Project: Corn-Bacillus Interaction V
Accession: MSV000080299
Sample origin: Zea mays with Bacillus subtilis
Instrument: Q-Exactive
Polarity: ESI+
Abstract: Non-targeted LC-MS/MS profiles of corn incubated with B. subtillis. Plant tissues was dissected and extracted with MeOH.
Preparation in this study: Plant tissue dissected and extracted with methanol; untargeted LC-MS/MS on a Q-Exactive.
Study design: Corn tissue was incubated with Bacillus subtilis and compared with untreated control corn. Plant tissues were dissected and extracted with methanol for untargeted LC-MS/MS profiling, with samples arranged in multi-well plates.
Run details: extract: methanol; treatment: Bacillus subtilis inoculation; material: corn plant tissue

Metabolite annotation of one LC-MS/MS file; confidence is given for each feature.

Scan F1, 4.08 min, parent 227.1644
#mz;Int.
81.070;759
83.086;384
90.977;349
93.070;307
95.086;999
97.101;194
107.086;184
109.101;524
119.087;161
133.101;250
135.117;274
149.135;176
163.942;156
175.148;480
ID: Composition C13H23O3+; not identified further.
Peak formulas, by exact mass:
- 81.070 = C6H9+
- 83.086 = C6H11+
- 93.070 = C7H9+
- 95.086 = C7H11+
- 97.101 = C7H13+
- 107.086 = C8H11+
- 109.101 = C8H13+
- 133.101 = C10H13+ (loss of C3H10O3)
- 135.117 = C10H15+ (loss of C3H8O3)

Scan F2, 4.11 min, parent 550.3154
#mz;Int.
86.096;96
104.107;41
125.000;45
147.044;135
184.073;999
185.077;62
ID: Composition C26H49NO9P+; not identified further. Class: Glycerophospholipids.
Peak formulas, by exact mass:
- 86.096 = C5H12N+
- 104.107 = C5H14NO+
- 125.000 = C2H6O4P+
- 147.044 = C9H7O2+
- 184.073 = C5H15NO4P+

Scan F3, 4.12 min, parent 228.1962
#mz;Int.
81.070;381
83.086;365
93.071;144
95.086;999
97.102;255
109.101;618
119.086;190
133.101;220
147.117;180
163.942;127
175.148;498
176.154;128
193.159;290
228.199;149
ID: Composition C13H26NO2+; not identified further. Class: Fatty Acyls.
Peak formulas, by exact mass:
- 81.070 = C6H9+
- 83.086 = C6H11+
- 93.071 = C7H9+
- 95.086 = C7H11+
- 97.102 = C7H13+
- 109.101 = C8H13+
- 119.086 = C9H11+
- 133.101 = C10H13+ (loss of C3H13NO2)
- 147.117 = C11H15+ (loss of C2H11NO2)
- 175.148 = C13H19+ (loss of 2 H2O + NH3)
- 193.159 = C13H21O+ (loss of H2O + NH3)

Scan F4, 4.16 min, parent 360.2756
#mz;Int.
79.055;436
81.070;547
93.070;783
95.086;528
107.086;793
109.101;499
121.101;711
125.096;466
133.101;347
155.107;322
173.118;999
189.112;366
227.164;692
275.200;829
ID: C19H38NO5+; most likely C19H34O5 as [M+NH4]+. No structure assigned.
Peak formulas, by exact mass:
- 79.055 = C6H7+
- 81.070 = C6H9+
- 93.070 = C7H9+
- 95.086 = C7H11+
- 107.086 = C8H11+
- 109.101 = C8H13+
- 121.101 = C9H13+
- 125.096 = C8H13O+
- 133.101 = C10H13+
- 155.107 = C9H15O2+
- 173.118 = C9H17O3+
- 189.112 = C9H17O4+
- 227.164 = C13H23O3+
- 275.200 = C18H27O2+ (loss of CH11NO3)

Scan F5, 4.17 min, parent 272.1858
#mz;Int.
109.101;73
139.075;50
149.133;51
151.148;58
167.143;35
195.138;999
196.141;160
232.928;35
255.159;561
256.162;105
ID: C14H26NO4+; most likely C14H22O4 as [M+NH4]+. No structure assigned.
Peak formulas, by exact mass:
- 109.101 = C8H13+
- 139.075 = C8H11O2+
- 149.133 = C11H17+
- 151.148 = C11H19+
- 195.138 = C12H19O2+ (loss of C2H7NO2)
- 255.159 = C14H23O4+ (loss of NH3)
Structure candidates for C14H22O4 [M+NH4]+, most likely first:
- CCC1(C(C)C)OC(=O)C(=C(C)OC(C)=O)C1C, p=0.17
- CC(C)(C)CC(C)(C)C1=CC(=O)OC1CC(=O)O, p=0.06
- CCC1(CC)OC(=O)C(=C(C)OC(C)=O)C1(C)C, p=0.05
- not listed, p=0.72

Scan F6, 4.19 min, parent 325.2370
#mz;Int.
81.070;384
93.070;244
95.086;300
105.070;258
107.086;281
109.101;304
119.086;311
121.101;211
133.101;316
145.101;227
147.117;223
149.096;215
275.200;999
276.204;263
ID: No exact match. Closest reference: FA 18:2;O3 ([M+H-H2O]+ 311.2217), shifted by +14.0157 (+CH2). (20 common, 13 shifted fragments) Ion formula C19H33O4+. The formula is firmer than the structure.
Peak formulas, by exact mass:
- 81.070 = C6H9+
- 93.070 = C7H9+
- 95.086 = C7H11+
- 105.070 = C8H9+
- 107.086 = C8H11+
- 109.101 = C8H13+
- 119.086 = C9H11+
- 121.101 = C9H13+
- 133.101 = C10H13+
- 145.101 = C11H13+
- 147.117 = C11H15+
- 149.096 = C10H13O+
- 275.200 = C18H27O2+ (loss of CH6O2)

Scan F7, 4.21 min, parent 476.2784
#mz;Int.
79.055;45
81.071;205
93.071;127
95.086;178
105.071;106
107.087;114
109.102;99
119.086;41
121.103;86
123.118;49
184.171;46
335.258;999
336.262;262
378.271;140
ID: Lipid: LPE 18:3 (C23H42NO7P, [M+H]+). The chain is known only by its carbons and double bonds.
Peak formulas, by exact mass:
- 79.055 = C6H7+
- 81.071 = C6H9+
- 93.071 = C7H9+
- 95.086 = C7H11+
- 107.087 = C8H11+
- 119.086 = C9H11+
- 123.118 = C9H15+
- 335.258 = C21H35O3+

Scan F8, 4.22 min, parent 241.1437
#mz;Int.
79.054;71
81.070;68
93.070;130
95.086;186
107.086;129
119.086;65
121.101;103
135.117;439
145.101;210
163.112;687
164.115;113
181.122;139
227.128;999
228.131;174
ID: C13H21O4+; most likely C13H20O4 as [M+H]+. No structure assigned.
Peak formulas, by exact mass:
- 79.054 = C6H7+
- 81.070 = C6H9+
- 93.070 = C7H9+
- 95.086 = C7H11+
- 107.086 = C8H11+
- 119.086 = C9H11+
- 121.101 = C9H13+
- 135.117 = C10H15+
- 145.101 = C11H13+ (loss of C2H8O4)
- 163.112 = C11H15O+ (loss of C2H6O3)
- 181.122 = C11H17O2+ (loss of C2H4O2)
- 227.128 = C12H19O4+ (loss of CH2)

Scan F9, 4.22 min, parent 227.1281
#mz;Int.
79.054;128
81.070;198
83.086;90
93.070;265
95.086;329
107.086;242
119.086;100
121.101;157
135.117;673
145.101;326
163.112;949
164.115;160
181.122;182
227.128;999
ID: Composition C12H19O4+; not identified further.
Peak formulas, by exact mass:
- 79.054 = C6H7+
- 81.070 = C6H9+
- 83.086 = C6H11+
- 93.070 = C7H9+
- 95.086 = C7H11+
- 107.086 = C8H11+
- 119.086 = C9H11+
- 121.101 = C9H13+
- 135.117 = C10H15+ (loss of C2H4O4)
- 145.101 = C11H13+ (loss of CH6O4)
- 163.112 = C11H15O+ (loss of CH2O2 + H2O)
- 181.122 = C11H17O2+ (loss of CH2O2)
- 227.128 = C12H19O4+ precursor

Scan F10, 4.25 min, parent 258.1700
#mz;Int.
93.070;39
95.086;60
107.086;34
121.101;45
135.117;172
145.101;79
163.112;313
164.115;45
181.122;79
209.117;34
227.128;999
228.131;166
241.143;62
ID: C13H24NO4+; most likely C13H20O4 as [M+NH4]+. No structure assigned.
Peak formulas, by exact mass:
- 95.086 = C7H11+
- 121.101 = C9H13+
- 135.117 = C10H15+
- 145.101 = C11H13+
- 163.112 = C11H15O+ (loss of C2H9NO3)
- 181.122 = C11H17O2+ (loss of C2H7NO2)
- 227.128 = C12H19O4+ (loss of CH5N)
- 241.143 = C13H21O4+ (loss of NH3)

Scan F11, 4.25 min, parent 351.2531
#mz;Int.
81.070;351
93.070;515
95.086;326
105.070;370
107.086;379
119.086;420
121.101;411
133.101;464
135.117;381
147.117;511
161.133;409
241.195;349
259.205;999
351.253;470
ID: Composition C21H35O4+; not identified further.
Peak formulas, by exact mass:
- 81.070 = C6H9+
- 93.070 = C7H9+
- 95.086 = C7H11+
- 105.070 = C8H9+
- 107.086 = C8H11+
- 119.086 = C9H11+
- 121.101 = C9H13+
- 133.101 = C10H13+
- 135.117 = C10H15+
- 147.117 = C11H15+
- 161.133 = C12H17+
- 241.195 = C18H25+
- 259.205 = C18H27O+ (loss of C3H8O3)
- 351.253 = C21H35O4+ precursor

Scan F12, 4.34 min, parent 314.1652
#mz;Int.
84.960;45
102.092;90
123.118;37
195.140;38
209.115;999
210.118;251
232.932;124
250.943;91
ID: No confident match or formula.

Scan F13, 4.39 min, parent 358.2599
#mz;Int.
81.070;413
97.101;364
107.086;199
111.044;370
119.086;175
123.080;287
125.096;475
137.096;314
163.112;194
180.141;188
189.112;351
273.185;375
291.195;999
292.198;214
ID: C19H36NO5+; most likely C19H32O5 as [M+NH4]+. No structure assigned.
Peak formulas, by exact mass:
- 81.070 = C6H9+
- 97.101 = C7H13+
- 107.086 = C8H11+
- 111.044 = C6H7O2+
- 119.086 = C9H11+
- 123.080 = C8H11O+
- 125.096 = C8H13O+
- 137.096 = C9H13O+
- 163.112 = C11H15O+
- 189.112 = C9H17O4+
- 273.185 = C18H25O2+ (loss of CH11NO3)
- 291.195 = C18H27O3+ (loss of CH9NO2)

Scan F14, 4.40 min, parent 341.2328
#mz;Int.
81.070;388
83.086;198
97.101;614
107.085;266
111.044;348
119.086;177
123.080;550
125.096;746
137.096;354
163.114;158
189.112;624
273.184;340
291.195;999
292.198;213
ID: Composition C19H33O5+; not identified further.
Peak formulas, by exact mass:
- 81.070 = C6H9+
- 83.086 = C6H11+
- 97.101 = C7H13+
- 107.085 = C8H11+
- 111.044 = C6H7O2+
- 119.086 = C9H11+
- 123.080 = C8H11O+
- 125.096 = C8H13O+
- 137.096 = C9H13O+
- 189.112 = C9H17O4+
- 273.184 = C18H25O2+ (loss of CH8O3)
- 291.195 = C18H27O3+ (loss of CH6O2)

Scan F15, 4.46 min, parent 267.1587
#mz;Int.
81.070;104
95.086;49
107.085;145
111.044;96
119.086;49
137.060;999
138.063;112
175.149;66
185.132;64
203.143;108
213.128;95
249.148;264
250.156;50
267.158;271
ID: Composition C15H23O4+; not identified further.
Peak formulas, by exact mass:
- 81.070 = C6H9+
- 95.086 = C7H11+
- 107.085 = C8H11+
- 111.044 = C6H7O2+
- 119.086 = C9H11+
- 137.060 = C8H9O2+
- 175.149 = C13H19+ (loss of C2H4O4)
- 185.132 = C14H17+ (loss of CH6O4)
- 203.143 = C14H19O+ (loss of CH2O2 + H2O)
- 213.128 = C15H17O+ (loss of 3 H2O)
- 249.148 = C15H21O3+ (loss of H2O)
- 267.158 = C15H23O4+ precursor

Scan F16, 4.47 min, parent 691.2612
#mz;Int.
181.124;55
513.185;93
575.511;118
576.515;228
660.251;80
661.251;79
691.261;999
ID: No annotation.

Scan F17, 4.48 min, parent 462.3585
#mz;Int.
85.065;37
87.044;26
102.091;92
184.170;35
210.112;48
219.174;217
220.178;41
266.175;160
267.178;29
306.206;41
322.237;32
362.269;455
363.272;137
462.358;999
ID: C28H48NO4+; most likely C28H47NO4 as [M+H]+. No structure assigned.
Peak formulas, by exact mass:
- 85.065 = C5H9O+
- 87.044 = C4H7O2+
- 102.091 = C5H12NO+
- 184.170 = C11H22NO+
- 210.112 = C11H16NO3+
- 219.174 = C15H23O+
- 266.175 = C15H24NO3+
- 306.206 = C18H28NO3+
- 322.237 = C19H32NO3+
- 362.269 = C22H36NO3+
- 462.358 = C28H48NO4+ precursor
Structure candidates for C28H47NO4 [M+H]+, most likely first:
- CC(C)(C)c1cc(CCC(=O)OCCN2C(C)(C)CC(O)CC2(C)C)cc(C(C)(C)C)c1O (in silico), p=0.21
- CC(C)(C)c1cc(CCC(=O)OC2CC(C)(C)N(CCO)C(C)(C)C2)cc(C(C)(C)C)c1O, p=0.04
- CCCCc1cc(CCC(=O)OCCN2C(C)(C)CC(O)CC2(C)C)cc(CCCC)c1O, p=0.04
- not listed, p=0.71

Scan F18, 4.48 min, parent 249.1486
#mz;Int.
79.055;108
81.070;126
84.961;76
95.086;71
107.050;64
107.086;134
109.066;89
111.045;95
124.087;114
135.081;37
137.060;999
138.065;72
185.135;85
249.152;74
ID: Composition C15H21O3+; not identified further. Possibly formed in the source.
Peak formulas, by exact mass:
- 79.055 = C6H7+
- 81.070 = C6H9+
- 95.086 = C7H11+
- 107.086 = C8H11+
- 137.060 = C8H9O2+

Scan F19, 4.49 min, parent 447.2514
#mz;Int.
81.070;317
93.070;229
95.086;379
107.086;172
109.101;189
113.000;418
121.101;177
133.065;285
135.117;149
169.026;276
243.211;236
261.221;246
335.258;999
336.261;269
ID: C22H40O7P+; most likely C22H39O7P as [M+H]+. No structure assigned. Class: Glycerophospholipids.
Peak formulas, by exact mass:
- 81.070 = C6H9+
- 93.070 = C7H9+
- 95.086 = C7H11+
- 107.086 = C8H11+
- 109.101 = C8H13+
- 113.000 = CH6O4P+
- 121.101 = C9H13+
- 133.065 = C9H9O+
- 135.117 = C10H15+
- 169.026 = C4H10O5P+
- 243.211 = C18H27+
- 261.221 = C18H29O+
- 335.258 = C21H35O3+
Structure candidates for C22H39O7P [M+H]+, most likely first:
- CCC=CCC=CCC=CCCCCCCCC(=O)OCC(O)COP(=O)(O)OC (in silico), p=0.11
- CCC=CCC=CCC=CCCCCCCCC(=O)OC(CO)COP(=O)(O)OC (in silico), p=0.04
- not listed, p=0.85

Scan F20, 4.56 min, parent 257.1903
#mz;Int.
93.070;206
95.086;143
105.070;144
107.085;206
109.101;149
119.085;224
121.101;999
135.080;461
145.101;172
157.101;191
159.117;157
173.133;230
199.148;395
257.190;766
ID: Composition C18H25O+; not identified further. Class: Prenol lipids.
Peak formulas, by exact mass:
- 93.070 = C7H9+
- 95.086 = C7H11+
- 105.070 = C8H9+
- 107.085 = C8H11+
- 109.101 = C8H13+
- 119.085 = C9H11+
- 121.101 = C9H13+
- 135.080 = C9H11O+
- 145.101 = C11H13+
- 157.101 = C12H13+
- 159.117 = C12H15+ (loss of C6H10O)
- 173.133 = C13H17+ (loss of C5H8O)
- 199.148 = C15H19+ (loss of C3H6O)
- 257.190 = C18H25O+ precursor

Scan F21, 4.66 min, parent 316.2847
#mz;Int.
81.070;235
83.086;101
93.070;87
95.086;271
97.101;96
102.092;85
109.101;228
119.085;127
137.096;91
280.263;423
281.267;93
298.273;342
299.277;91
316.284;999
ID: C18H38NO3+; most likely C18H37NO3 as [M+H]+. No structure assigned.
Peak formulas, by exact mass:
- 81.070 = C6H9+
- 83.086 = C6H11+
- 93.070 = C7H9+
- 95.086 = C7H11+
- 97.101 = C7H13+
- 102.092 = C5H12NO+
- 109.101 = C8H13+
- 119.085 = C9H11+
- 137.096 = C9H13O+
- 280.263 = C18H34NO+ (loss of 2 H2O)
- 298.273 = C18H36NO2+ (loss of H2O)
- 316.284 = C18H38NO3+ precursor

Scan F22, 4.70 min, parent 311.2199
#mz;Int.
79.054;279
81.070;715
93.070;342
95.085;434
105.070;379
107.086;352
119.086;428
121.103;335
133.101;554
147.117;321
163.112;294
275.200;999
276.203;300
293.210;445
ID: Composition C18H31O4+; not identified further. Class: Fatty Acyls.
Peak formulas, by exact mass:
- 79.054 = C6H7+
- 81.070 = C6H9+
- 93.070 = C7H9+
- 95.085 = C7H11+
- 105.070 = C8H9+
- 107.086 = C8H11+
- 119.086 = C9H11+
- 133.101 = C10H13+
- 147.117 = C11H15+
- 163.112 = C11H15O+
- 275.200 = C18H27O2+ (loss of 2 H2O)
- 293.210 = C18H29O3+ (loss of H2O)

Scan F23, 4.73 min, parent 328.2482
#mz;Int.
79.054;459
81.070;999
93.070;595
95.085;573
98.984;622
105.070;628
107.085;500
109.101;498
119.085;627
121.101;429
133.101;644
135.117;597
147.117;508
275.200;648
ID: Composition C18H34NO4+; not identified further.
Peak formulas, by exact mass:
- 79.054 = C6H7+
- 81.070 = C6H9+
- 93.070 = C7H9+
- 95.085 = C7H11+
- 105.070 = C8H9+
- 107.085 = C8H11+
- 109.101 = C8H13+
- 119.085 = C9H11+
- 121.101 = C9H13+
- 133.101 = C10H13+
- 135.117 = C10H15+
- 147.117 = C11H15+
- 275.200 = C18H27O2+ (loss of 2 H2O + NH3)

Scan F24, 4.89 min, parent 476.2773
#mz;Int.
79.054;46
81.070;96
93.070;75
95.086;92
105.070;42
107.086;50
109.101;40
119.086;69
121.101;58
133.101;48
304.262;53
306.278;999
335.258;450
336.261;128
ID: lysophosphatidylethanolamine; LPE 18:3; C23H42NO7P; [M+H]+. The chain is known only by its carbons and double bonds.
Peak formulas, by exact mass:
- 79.054 = C6H7+
- 81.070 = C6H9+
- 93.070 = C7H9+
- 95.086 = C7H11+
- 105.070 = C8H9+
- 107.086 = C8H11+
- 119.086 = C9H11+
- 121.101 = C9H13+
- 133.101 = C10H13+
- 304.262 = C20H34NO+
- 306.278 = C20H36NO+
- 335.258 = C21H35O3+

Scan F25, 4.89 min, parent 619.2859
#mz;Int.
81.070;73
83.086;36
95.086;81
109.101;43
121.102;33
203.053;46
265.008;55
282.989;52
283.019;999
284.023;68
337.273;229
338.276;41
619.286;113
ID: Lipid LPI 18:2 (C27H49O12P, [M+Na]+); chains and positions are not fixed.
Peak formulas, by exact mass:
- 81.070 = C6H9+
- 95.086 = C7H11+
- 109.101 = C8H13+
- 203.053 = C6H12NaO6+
- 265.008 = C6H11NaO8P+
- 283.019 = C6H13NaO9P+
- 337.273 = C21H37O3+
- 619.286 = C27H49NaO12P+ precursor

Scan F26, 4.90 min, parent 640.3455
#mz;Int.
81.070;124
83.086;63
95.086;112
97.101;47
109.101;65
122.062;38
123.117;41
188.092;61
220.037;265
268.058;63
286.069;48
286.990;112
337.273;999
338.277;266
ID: Composition C29H55NO12P+; not identified further. Class: Glycerophospholipids.
Peak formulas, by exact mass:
- 81.070 = C6H9+
- 83.086 = C6H11+
- 95.086 = C7H11+
- 97.101 = C7H13+
- 109.101 = C8H13+
- 123.117 = C9H15+
- 188.092 = C8H14NO4+
- 220.037 = C7H11NO5P+
- 268.058 = C8H15NO7P+
- 286.069 = C8H17NO8P+
- 337.273 = C21H37O3+

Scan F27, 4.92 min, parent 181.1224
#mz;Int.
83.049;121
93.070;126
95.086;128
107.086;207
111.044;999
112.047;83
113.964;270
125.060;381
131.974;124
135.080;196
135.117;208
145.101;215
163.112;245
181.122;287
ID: Composition C11H17O2+; not identified further.
Peak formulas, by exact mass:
- 83.049 = C5H7O+ (loss of C6H10O)
- 93.070 = C7H9+ (loss of C4H8O2)
- 95.086 = C7H11+ (loss of C4H6O2)
- 107.086 = C8H11+ (loss of C3H6O2)
- 111.044 = C6H7O2+ (loss of C5H10)
- 125.060 = C7H9O2+ (loss of C4H8)
- 135.080 = C9H11O+ (loss of C2H6O)
- 135.117 = C10H15+ (loss of CH2O2)
- 145.101 = C11H13+ (loss of 2 H2O)
- 163.112 = C11H15O+ (loss of H2O)
- 181.122 = C11H17O2+ precursor

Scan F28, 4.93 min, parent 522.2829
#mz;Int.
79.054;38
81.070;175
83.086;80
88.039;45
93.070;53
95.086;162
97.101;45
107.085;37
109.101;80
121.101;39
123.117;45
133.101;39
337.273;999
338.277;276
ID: Composition C24H45NO9P+; not identified further. Class: Glycerophospholipids.
Peak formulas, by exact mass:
- 81.070 = C6H9+
- 83.086 = C6H11+
- 88.039 = C3H6NO2+
- 93.070 = C7H9+
- 95.086 = C7H11+
- 97.101 = C7H13+
- 109.101 = C8H13+
- 123.117 = C9H15+
- 337.273 = C21H37O3+

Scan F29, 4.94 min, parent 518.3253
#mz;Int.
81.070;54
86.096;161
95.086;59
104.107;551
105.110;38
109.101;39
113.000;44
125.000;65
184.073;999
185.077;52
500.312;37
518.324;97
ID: LPC 18:3, C26H48NO7P, [M+H]+; lysophosphatidylcholine by its class-specific fragments.
Peak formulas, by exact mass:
- 81.070 = C6H9+
- 86.096 = C5H12N+
- 95.086 = C7H11+
- 104.107 = C5H14NO+
- 113.000 = CH6O4P+
- 125.000 = C2H6O4P+
- 184.073 = C5H15NO4P+
- 518.324 = C26H49NO7P+ precursor

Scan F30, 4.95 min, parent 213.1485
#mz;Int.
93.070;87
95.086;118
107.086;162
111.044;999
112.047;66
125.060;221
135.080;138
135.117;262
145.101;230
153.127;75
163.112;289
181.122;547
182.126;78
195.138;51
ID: Composition C12H21O3+; not identified further.
Peak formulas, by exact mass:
- 93.070 = C7H9+
- 95.086 = C7H11+
- 107.086 = C8H11+
- 111.044 = C6H7O2+
- 125.060 = C7H9O2+ (loss of C5H12O)
- 135.080 = C9H11O+ (loss of C3H10O2)
- 135.117 = C10H15+ (loss of C2H6O3)
- 145.101 = C11H13+ (loss of CH8O3)
- 153.127 = C10H17O+ (loss of C2H4O2)
- 163.112 = C11H15O+ (loss of CH6O2)
- 181.122 = C11H17O2+ (loss of CH4O)
- 195.138 = C12H19O2+ (loss of H2O)

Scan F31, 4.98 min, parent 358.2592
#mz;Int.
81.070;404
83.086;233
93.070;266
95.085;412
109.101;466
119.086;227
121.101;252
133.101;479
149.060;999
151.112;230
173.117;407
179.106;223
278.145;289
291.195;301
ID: C19H36NO5+; most likely C19H32O5 as [M+NH4]+. No structure assigned.
Peak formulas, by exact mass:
- 81.070 = C6H9+
- 83.086 = C6H11+
- 93.070 = C7H9+
- 95.085 = C7H11+
- 109.101 = C8H13+
- 119.086 = C9H11+
- 121.101 = C9H13+
- 133.101 = C10H13+
- 149.060 = C9H9O2+
- 151.112 = C10H15O+
- 173.117 = C9H17O3+
- 179.106 = C11H15O2+
- 291.195 = C18H27O3+ (loss of CH9NO2)

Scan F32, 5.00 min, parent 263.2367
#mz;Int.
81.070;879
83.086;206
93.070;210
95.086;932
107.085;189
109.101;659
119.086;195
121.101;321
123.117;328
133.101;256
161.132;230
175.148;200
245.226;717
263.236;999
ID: Composition C18H31O+; not identified further. Class: Fatty Acyls.
Peak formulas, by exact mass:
- 81.070 = C6H9+
- 83.086 = C6H11+
- 93.070 = C7H9+
- 95.086 = C7H11+
- 107.085 = C8H11+
- 109.101 = C8H13+
- 119.086 = C9H11+
- 121.101 = C9H13+
- 123.117 = C9H15+
- 133.101 = C10H13+
- 161.132 = C12H17+
- 175.148 = C13H19+ (loss of C5H12O)
- 245.226 = C18H29+ (loss of H2O)
- 263.236 = C18H31O+ precursor

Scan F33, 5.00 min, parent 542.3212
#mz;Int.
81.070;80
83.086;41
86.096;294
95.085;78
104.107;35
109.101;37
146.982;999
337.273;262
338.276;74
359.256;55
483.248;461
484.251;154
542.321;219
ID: C26H50NNaO7P+; most likely C26H50NO7P as [M+Na]+. No structure assigned. Class: Glycerophospholipids.
Peak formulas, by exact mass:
- 81.070 = C6H9+
- 83.086 = C6H11+
- 86.096 = C5H12N+
- 95.085 = C7H11+
- 146.982 = C2H5NaO4P+
- 337.273 = C21H37O3+
- 359.256 = C21H36NaO3+
- 483.248 = C23H41NaO7P+ (loss of C3H9N)
- 542.321 = C26H50NNaO7P+ precursor
